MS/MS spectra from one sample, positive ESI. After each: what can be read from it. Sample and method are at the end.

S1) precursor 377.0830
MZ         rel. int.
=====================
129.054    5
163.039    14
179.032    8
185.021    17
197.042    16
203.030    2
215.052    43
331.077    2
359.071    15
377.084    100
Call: [M+Na]+ of Chlorogenic Acid (C16H18O9); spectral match. C(=CC(=O)OC1CC(O)(C(=O)O)CC(O)C1O)c1ccc(O)c(O)c1. Compound class: Organooxygen compounds. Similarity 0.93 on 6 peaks. RT = 3.8 min.
Peak assignments: 377.084 C16H18NaO9+ precursor | 215.052 C7H12NaO6+ | 197.042 C7H10NaO5+ | 185.021 C9H6NaO3+ | 179.032 C7H8NaO4+ | 163.039 C9H7O3+ caffeoyl acylium

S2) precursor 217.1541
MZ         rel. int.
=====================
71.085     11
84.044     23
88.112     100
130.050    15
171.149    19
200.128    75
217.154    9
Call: Ion C10H21N2O3+, likely [M+H]+ of C10H20N2O3; structure open. Class: Carboxylic acids and derivatives. Estimated probability 1.00. RT = 3.8 min.
Candidates for C10H20N2O3 [M+H]+, with the chance of each: 2-amino-5-oxo-5-(pentylamino)pentanoic acid, CCCCCNC(=O)CCC(N)C(=O)O: 0.17 | CC(C)CCNC(=O)CCC(N)C(=O)O (in silico): 0.08 | 2-amino-5-(2-methylbutylamino)-5-oxopentanoic acid, CCC(C)CNC(=O)CCC(N)C(=O)O (in silico): 0.05 | something else: 0.70
Peak assignments: 217.154 C10H21N2O3+ precursor | 200.128 C10H18NO3+ (NH3 lost) | 171.149 C9H19N2O+ (CH2O2 lost) | 130.050 C5H8NO3+ (C5H13N lost) | 88.112 C5H14N+ | 84.044 C4H6NO+ | 71.085 C5H11+

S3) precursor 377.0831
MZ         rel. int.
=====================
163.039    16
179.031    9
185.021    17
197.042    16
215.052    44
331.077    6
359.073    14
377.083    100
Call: C16H18O9, seen as [M+Na]+. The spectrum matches Chlorogenic Acid, O=C(C=Cc1ccc(O)c(O)c1)OC1CC(O)(C(=O)O)CC(O)C1O (MSI level 2). (Organic oxygen compounds > Organooxygen compounds). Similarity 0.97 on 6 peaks. RT = 3.9 min.
Peak assignments: 377.083 C16H18NaO9+ precursor | 359.073 C16H16NaO8+ (H2O lost) | 215.052 C7H12NaO6+ | 197.042 C7H10NaO5+ | 185.021 C9H6NaO3+ | 179.031 C7H8NaO4+ | 163.039 C9H7O3+ caffeoyl acylium

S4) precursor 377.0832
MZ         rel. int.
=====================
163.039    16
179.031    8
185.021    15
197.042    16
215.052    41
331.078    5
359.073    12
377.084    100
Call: C16H18O9, seen as [M+Na]+. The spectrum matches Chlorogenic Acid, c1(O)ccc(C=CC(=O)OC2CC(O)(C(=O)O)CC(O)C2O)cc1O (MSI level 2). Compound class: Organic oxygen compounds / Organooxygen compounds. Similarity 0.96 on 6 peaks. RT = 3.9 min.
Peak assignments: 377.084 C16H18NaO9+ precursor | 359.073 C16H16NaO8+ (H2O lost) | 215.052 C7H12NaO6+ | 197.042 C7H10NaO5+ | 185.021 C9H6NaO3+ | 179.031 C7H8NaO4+ | 163.039 C9H7O3+ caffeoyl acylium

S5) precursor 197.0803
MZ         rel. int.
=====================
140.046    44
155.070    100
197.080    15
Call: Composition C10H13O4+; not identified further. Class: Organooxygen compounds. Estimated probability 1.00. RT = 4.0 min.
Peak assignments: 197.080 C10H13O4+ precursor | 155.070 C8H11O3+ (C2H2O lost) | 140.046 C7H8O3+•

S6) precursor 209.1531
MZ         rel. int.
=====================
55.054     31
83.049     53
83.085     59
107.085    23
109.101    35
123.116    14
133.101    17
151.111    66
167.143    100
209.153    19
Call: Composition C13H21O2+; not identified further. Estimated probability 1.00. RT = 4.1 min.
Peak assignments: 209.153 C13H21O2+ precursor | 167.143 C11H19O+ (C2H2O lost) | 151.111 C10H15O+ (C3H6O lost) | 133.101 C10H13+ (C3H8O2 lost) | 123.116 C9H15+ (C4H6O2 lost) | 109.101 C8H13+ | 107.085 C8H11+ | 83.085 C6H11+ | 83.049 C5H7O+ | 55.054 C4H7+

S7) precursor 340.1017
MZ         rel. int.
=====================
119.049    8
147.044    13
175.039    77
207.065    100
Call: Composition C15H18NO8+; not identified further. Estimated probability 1.00. RT = 4.2 min.
Peak assignments: 207.065 C11H11O4+ | 175.039 C10H7O3+ | 147.044 C9H7O2+ | 119.049 C8H7O+

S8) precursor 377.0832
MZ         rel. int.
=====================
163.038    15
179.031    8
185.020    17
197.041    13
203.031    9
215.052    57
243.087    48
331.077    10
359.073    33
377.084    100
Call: Chlorogenic Acid, O=C(C=Cc1ccc(O)c(O)c1)OC1CC(O)(C(=O)O)CC(O)C1O or a close isomer (C16H18O9, [M+Na]+). Class: Organooxygen compounds. Estimated probability 0.99. RT = 4.2 min.
Candidates for C16H18O9 [M+Na]+, with the chance of each: Chlorogenic Acid, O=C(C=Cc1ccc(O)c(O)c1)OC1CC(O)(C(=O)O)CC(O)C1O: 0.41 | Cryptochlorogenic acid, O=C(C=Cc1ccc(O)c(O)c1)OC1C(O)CC(O)(C(=O)O)CC1O: 0.23 | 1-Caffeoylquinic acid, O=C(C=Cc1ccc(O)c(O)c1)OC1(C(=O)O)CC(O)C(O)C(O)C1: 0.06 | O=C(C=Cc1ccc(O)c(O)c1)OC1CC(O)CC(O)(C(=O)O)C1O: 0.05 | O=C(C=Cc1cccc(O)c1O)OC1C(O)CC(O)(C(=O)O)CC1O: 0.04 | something else: 0.21
Peak assignments: 377.084 C16H18NaO9+ precursor | 359.073 C16H16NaO8+ (H2O lost) | 331.077 C15H16NaO7+ (CH2O2 lost) | 215.052 C7H12NaO6+ | 203.031 C9H8NaO4+ | 197.041 C7H10NaO5+ | 185.020 C9H6NaO3+ | 179.031 C7H8NaO4+ | 163.038 C9H7O3+

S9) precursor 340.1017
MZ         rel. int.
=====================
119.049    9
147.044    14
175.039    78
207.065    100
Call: Composition C15H18NO8+; not identified further. Estimated probability 1.00. RT = 4.2 min.
Peak assignments: 207.065 C11H11O4+ | 175.039 C10H7O3+ | 147.044 C9H7O2+ | 119.049 C8H7O+

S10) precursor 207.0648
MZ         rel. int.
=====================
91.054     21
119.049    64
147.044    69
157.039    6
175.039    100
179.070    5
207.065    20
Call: Composition C11H11O4+; not identified further. Class: Cinnamic acids and derivatives. Estimated probability 1.00. RT = 4.4 min.
Peak assignments: 207.065 C11H11O4+ precursor | 179.070 C10H11O3+ (CO lost) | 175.039 C10H7O3+ (CH4O lost) | 147.044 C9H7O2+ (C2H4O2 lost) | 119.049 C8H7O+ (C3H4O3 lost) | 91.054 C7H7+

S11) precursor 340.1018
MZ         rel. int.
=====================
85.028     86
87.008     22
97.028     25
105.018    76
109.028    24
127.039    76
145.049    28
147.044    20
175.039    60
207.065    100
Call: Ion formula probably C15H18NO8+. Estimated probability 0.78. RT = 4.4 min.
Peak assignments: 207.065 C11H11O4+ | 175.039 C10H7O3+ | 147.044 C9H7O2+ | 145.049 C6H9O4+ | 127.039 C6H7O3+ | 109.028 C6H5O2+ | 105.018 C3H5O4+ | 97.028 C5H5O2+ | 87.008 C3H3O3+ | 85.028 C4H5O2+

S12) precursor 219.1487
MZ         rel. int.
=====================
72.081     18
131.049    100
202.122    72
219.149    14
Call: Composition C13H19N2O+; not identified further. Class: Cinnamic acids and derivatives. May be an in-source fragment. Estimated probability 1.00. RT = 4.5 min.
Peak assignments: 219.149 C13H19N2O+ precursor | 202.122 C13H16NO+ (NH3 lost) | 131.049 C9H7O+ (C4H12N2 lost) | 72.081 C4H10N+

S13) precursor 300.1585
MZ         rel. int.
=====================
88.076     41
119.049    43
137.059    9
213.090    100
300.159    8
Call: Ion C18H22NO3+, likely [M+H]+ of C18H21NO3; structure open. Estimated probability 0.99. RT = 4.8 min.
Peak assignments: 300.159 C18H22NO3+ precursor | 213.090 C14H13O2+ (C4H9NO lost) | 137.059 C8H9O2+ | 119.049 C8H7O+ | 88.076 C4H10NO+

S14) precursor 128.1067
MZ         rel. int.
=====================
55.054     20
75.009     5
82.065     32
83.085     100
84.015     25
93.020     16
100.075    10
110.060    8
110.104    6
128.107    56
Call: Composition C7H14NO+; not identified further. Estimated probability 1.00. RT = 5.1 min.
Candidates for C7H13NO [M+H]+, with the chance of each: N-Cyclohexylformamide, O=CNC1CCCCC1: 0.38 | Cyclohexanecarboxamide, NC(=O)C1CCCCC1: 0.06 | something else: 0.56
Peak assignments: 128.107 C7H14NO+ precursor | 100.075 C5H10NO+ (C2H4 lost) | 83.085 C6H11+ (CH3NO lost) | 82.065 C5H8N+ (C2H6O lost) | 55.054 C4H7+ (C3H7NO lost)

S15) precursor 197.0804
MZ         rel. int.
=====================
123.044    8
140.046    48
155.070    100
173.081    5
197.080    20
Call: Composition C10H13O4+; not identified further. Class: Organooxygen compounds. Estimated probability 1.00. RT = 5.4 min.
Peak assignments: 197.080 C10H13O4+ precursor | 155.070 C8H11O3+ (C2H2O lost) | 140.046 C7H8O3+• | 123.044 C7H7O2+ (C3H6O2 lost)

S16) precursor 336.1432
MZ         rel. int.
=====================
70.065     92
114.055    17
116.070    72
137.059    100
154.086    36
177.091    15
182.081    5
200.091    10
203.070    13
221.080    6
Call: Ion C17H22NO6+, likely [M+H]+ of C17H21NO6; structure open. Estimated probability 0.94. RT = 5.4 min.
Candidates for C17H21NO6 [M+H]+, with the chance of each: COc1cc(CCC(=O)CC(=O)N2CCCC2C(=O)O)ccc1O (in silico): 0.19 | something else: 0.81
Peak assignments: 221.080 C12H13O4+ | 203.070 C12H11O3+ | 200.091 C9H14NO4+ | 182.081 C9H12NO3+ | 177.091 C11H13O2+ | 154.086 C8H12NO2+ | 137.059 C8H9O2+ | 116.070 C5H10NO2+ | 114.055 C5H8NO2+ | 70.065 C4H8N+

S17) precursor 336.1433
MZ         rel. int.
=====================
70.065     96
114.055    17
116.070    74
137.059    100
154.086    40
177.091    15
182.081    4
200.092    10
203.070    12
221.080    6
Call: Ion C17H22NO6+, likely [M+H]+ of C17H21NO6; structure open. Estimated probability 0.94. RT = 5.4 min.
Candidates for C17H21NO6 [M+H]+, with the chance of each: COc1cc(CCC(=O)CC(=O)N2CCCC2C(=O)O)ccc1O (in silico): 0.19 | something else: 0.81
Peak assignments: 221.080 C12H13O4+ | 203.070 C12H11O3+ | 200.092 C9H14NO4+ | 182.081 C9H12NO3+ | 177.091 C11H13O2+ | 154.086 C8H12NO2+ | 137.059 C8H9O2+ | 116.070 C5H10NO2+ | 114.055 C5H8NO2+ | 70.065 C4H8N+

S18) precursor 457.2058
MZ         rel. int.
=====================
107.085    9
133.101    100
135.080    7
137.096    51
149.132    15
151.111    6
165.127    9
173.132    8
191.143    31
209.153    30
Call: Composition C22H33O10+; not identified further. Class: Fatty Acyls. Estimated probability 1.00. RT = 5.7 min.
Peak assignments: 209.153 C13H21O2+ | 191.143 C13H19O+ | 173.132 C13H17+ | 165.127 C11H17O+ | 151.111 C10H15O+ | 149.132 C11H17+ | 137.096 C9H13O+ | 135.080 C9H11O+ | 133.101 C10H13+ | 107.085 C8H11+

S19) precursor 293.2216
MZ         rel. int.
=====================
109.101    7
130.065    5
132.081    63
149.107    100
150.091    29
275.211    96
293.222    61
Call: Ion C17H29N2O2+, likely [M+H]+ of C17H28N2O2; structure open. Class: Pyridines and derivatives. Estimated probability 0.97. RT = 5.8 min.
Candidates for C17H28N2O2 [M+H]+, with the chance of each: CCCCCCCC(=O)NCCCC(O)c1cccnc1 (in silico): 0.20 | something else: 0.80
Peak assignments: 293.222 C17H29N2O2+ precursor | 275.211 C17H27N2O+ (H2O lost) | 150.091 C9H12NO+ | 149.107 C9H13N2+ | 132.081 C9H10N+ | 130.065 C9H8N+ | 109.101 C8H13+

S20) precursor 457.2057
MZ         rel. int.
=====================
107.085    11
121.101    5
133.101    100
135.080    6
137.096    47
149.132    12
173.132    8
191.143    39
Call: Composition C22H33O10+; not identified further. Class: Fatty Acyls. Estimated probability 1.00. RT = 5.8 min.
Peak assignments: 191.143 C13H19O+ | 173.132 C13H17+ | 149.132 C11H17+ | 137.096 C9H13O+ | 135.080 C9H11O+ | 133.101 C10H13+ | 121.101 C9H13+ | 107.085 C8H11+

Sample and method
Organism or sample type: Nicotiana benthamiana
Acquired on: Q Exactive
Preparation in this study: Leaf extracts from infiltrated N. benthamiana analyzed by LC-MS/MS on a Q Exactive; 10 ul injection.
Material: leaf
Treatment: no labeled substrate
Genotype: expressing PmCHS
Study: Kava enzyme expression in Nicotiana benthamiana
